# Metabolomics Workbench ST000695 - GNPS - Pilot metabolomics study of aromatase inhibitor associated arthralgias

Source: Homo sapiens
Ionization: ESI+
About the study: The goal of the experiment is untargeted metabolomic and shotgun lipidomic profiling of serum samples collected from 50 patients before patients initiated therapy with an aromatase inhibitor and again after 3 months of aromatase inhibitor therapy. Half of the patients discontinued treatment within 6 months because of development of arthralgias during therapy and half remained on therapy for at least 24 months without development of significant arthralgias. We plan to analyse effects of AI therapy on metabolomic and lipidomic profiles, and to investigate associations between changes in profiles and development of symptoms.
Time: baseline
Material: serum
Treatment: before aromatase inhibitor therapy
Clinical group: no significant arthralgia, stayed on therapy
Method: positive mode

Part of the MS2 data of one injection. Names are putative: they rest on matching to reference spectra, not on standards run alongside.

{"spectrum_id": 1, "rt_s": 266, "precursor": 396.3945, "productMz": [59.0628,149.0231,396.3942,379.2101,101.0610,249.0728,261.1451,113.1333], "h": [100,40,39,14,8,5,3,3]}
Unassigned.

{"spectrum_id": 2, "precursor_charge": "1+", "rt_s": 274, "precursor": 675.6742, "productMz": [338.3422,675.6764,321.3155,303.3048], "h": [100,31,11,5], "ann": ["C22H44NO+","C44H87N2O2+ (precursor)","C22H41O+","C22H39+"]}
The ion is C44H87N2O2+. (p = 0.98)

{"spectrum_id": 3, "precursor_charge": "1+", "rt_s": 278, "precursor": 338.3412, "productMz": [338.3413,321.3154,303.3053,83.0866,69.0716,135.1165,97.1022,149.1316,55.0568,121.1017], "h": [100,25,15,5,5,4,4,3,3,3], "ann": ["C22H44NO+ (precursor)","C22H41O+ loss of NH3","C22H39+ loss of H2O + NH3","C6H11+","","C10H15+","C7H13+","C11H17+ loss of C11H27NO","","C9H13+"]}
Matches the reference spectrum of FA 22:1 amide: C22H43NO, ion [M+H]+. Class: fatty acid amide.

{"spectrum_id": 4, "precursor_charge": "1+", "rt_s": 279, "precursor": 429.3938, "productMz": [411.3813,109.1012,393.3709,127.1125,429.3880,67.0564,267.2663,181.0003], "h": [100,99,52,18,14,9,8,4], "ann": ["C26H51O3+ loss of H2O","C8H13+","C26H49O2+ loss of 2 H2O","C8H15O+","","","",""]}
C26H53O4+; most likely C26H52O4 as [M+H]+. No structure assigned. (p = 1.00)

{"spectrum_id": 5, "precursor_charge": "1+", "rt_s": 279, "precursor": 437.4467, "productMz": [100.1129,437.4456,377.2911,420.3217,420.1635,256.9663,395.3026,83.0858,149.0222,402.3443], "h": [100,43,41,13,13,11,9,7,5,5], "ann": ["C6H14N+","C28H57N2O+ (precursor)","","","","","","C6H11+","",""]}
C28H57N2O+; most likely C28H56N2O as [M+H]+. No structure assigned. (p = 0.92)

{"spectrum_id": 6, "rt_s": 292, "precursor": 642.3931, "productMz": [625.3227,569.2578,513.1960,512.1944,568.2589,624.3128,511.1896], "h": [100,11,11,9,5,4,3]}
Unassigned.

{"spectrum_id": 7, "precursor_charge": "1+", "rt_s": 293, "precursor": 661.5297, "productMz": [661.5267,184.0731], "h": [100,47], "ann": ["C36H74N2O6P+ (precursor)","C5H15NO4P+"]}
[M+H]+ of SM 31:1;O2, C36H73N2O6P (rule-based lipid annotation). Sum composition; the individual chains are not resolved.

{"spectrum_id": 8, "precursor_charge": "1+", "rt_s": 295, "precursor": 719.5658, "productMz": [719.5683,184.0732,465.3458,701.5574], "h": [100,43,13,7], "ann": ["C39H80N2O7P+ (precursor)","C5H15NO4P+","C23H50N2O5P+","C39H78N2O6P+ loss of H2O"]}
C39H80N2O7P+; most likely C39H79N2O7P as [M+H]+. No structure assigned. (p = 0.92)

{"spectrum_id": 9, "precursor_charge": "1+", "rt_s": 298, "precursor": 621.3095, "productMz": [621.3100,509.1850,565.2471,453.1218,335.1764,223.0515,279.1143,271.2054,433.1533,397.0599], "h": [100,31,21,9,6,6,5,4,2,2], "ann": ["C33H51O7P2+ (precursor)","C25H35O7P2+ loss of C8H16","C29H43O7P2+ loss of C4H8","C21H27O7P2+ loss of C12H24","","","","C19H27O+","C19H31O7P2+ loss of C14H20","C17H19O7P2+"]}
C33H51O7P2+; most likely C33H50O7P2 as [M+H]+. No structure assigned. Class: Benzene and substituted derivatives. (p = 0.94).
Ranked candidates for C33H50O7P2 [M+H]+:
  CC(C)(C)c1ccc(OP2OCC3(CO2)COP(=O)(Oc2ccc(C(C)(C)C)cc2C(C)(C)C)OC3)c(C(C)(C)C)c1 30%
  CC(C)(C)c1ccc(OP2(=O)OCC3(CO2)COP(=O)(c2ccc(C(C)(C)C)cc2C(C)(C)C)OC3)c(C(C)(C)C)c1 (in silico) 4%
  none of these 66%

{"spectrum_id": 10, "precursor_charge": "1+", "rt_s": 312, "precursor": 697.5253, "productMz": [697.5245,638.4506,514.4586], "h": [100,35,25], "ann": ["C37H75N2NaO6P+ (precursor)","C34H66NNaO6P+ loss of C3H9N",""]}
Lipid SM 32:1;O2 (C37H75N2O6P, [M+Na]+); chains and positions are not fixed. (p = 0.97)

{"spectrum_id": 11, "precursor_charge": "1+", "rt_s": 321, "precursor": 852.5554, "productMz": [575.5024,852.5522,835.5316,184.0736,834.5975,723.5483], "h": [100,85,16,14,8,3], "ann": ["C37H67O4+","C43H83NO13P+ (precursor)","C43H80O13P+ loss of NH3","","",""]}
[M+NH4]+ of PI 34:2, C43H79O13P (rule-based lipid annotation).

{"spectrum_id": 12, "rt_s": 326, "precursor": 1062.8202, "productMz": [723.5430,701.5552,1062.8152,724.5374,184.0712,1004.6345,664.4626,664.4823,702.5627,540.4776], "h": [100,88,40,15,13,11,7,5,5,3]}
No confident match or formula.
